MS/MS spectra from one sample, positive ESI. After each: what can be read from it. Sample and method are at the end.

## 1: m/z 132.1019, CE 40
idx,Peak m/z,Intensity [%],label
1,90.0550,100,C3H8NO2+
2,86.0964,92,C5H12N+
3,69.0700,7,C5H9+
Call: Ion C6H14NO2+, likely [M+H]+ of C6H13NO2; structure open. Retention 588 s.
Candidates for C6H13NO2 [M+H]+, with the chance of each: Leucine, CC(C)CC(N)C(=O)O, p=0.27 | Isoleucine, CCC(C)C(N)C(=O)O, p=0.06 | not listed, p=0.67

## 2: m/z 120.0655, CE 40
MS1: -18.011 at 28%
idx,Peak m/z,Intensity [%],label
1,74.0601,100,C3H8NO+
2,56.0498,52,C3H6N+
3,102.0550,25,C4H8NO2+
4,84.0441,6,C4H6NO+
5,120.0653,5,C4H10NO3+ (precursor)
Call: Ion C4H10NO3+, likely [M+H]+ of C4H9NO3; structure open. Retention 593 s.

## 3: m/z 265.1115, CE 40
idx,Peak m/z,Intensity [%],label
1,122.0714,100,C6H8N3+
2,144.0477,27,C6H10NOS+
3,81.0447,12,C4H5N2+
4,131.0990,5,
5,109.0765,4,C6H9N2+
Call: The ion is C12H17N4OS+. Retention 565 s.

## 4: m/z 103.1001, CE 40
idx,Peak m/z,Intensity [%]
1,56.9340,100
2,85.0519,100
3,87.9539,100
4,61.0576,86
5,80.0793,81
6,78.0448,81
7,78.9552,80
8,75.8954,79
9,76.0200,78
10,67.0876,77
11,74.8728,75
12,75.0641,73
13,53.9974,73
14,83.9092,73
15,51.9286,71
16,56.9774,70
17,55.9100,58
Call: Unassigned. Retention 584 s.

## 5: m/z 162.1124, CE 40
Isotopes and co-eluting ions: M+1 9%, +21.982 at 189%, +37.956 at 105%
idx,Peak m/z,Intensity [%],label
1,162.1125,100,C7H16NO3+ (precursor)
2,103.0390,48,C4H7O3+
3,60.0811,30,C3H10N+
4,102.0915,13,C5H12NO+
5,85.0284,12,C4H5O2+
6,80.9478,3,
Call: The ion is C7H16NO3+. Retention 594 s.

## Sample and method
Species: Mus musculus
MS platform: Thermo Q Exactive Plus Orbitrap
Treatment: untreated
Material: bone marrow-derived macrophages
Genotype: wild type
Sample metadata: chromatography: HILIC; XBridge Amide (100 x 4.6mm, 3.5um)
Data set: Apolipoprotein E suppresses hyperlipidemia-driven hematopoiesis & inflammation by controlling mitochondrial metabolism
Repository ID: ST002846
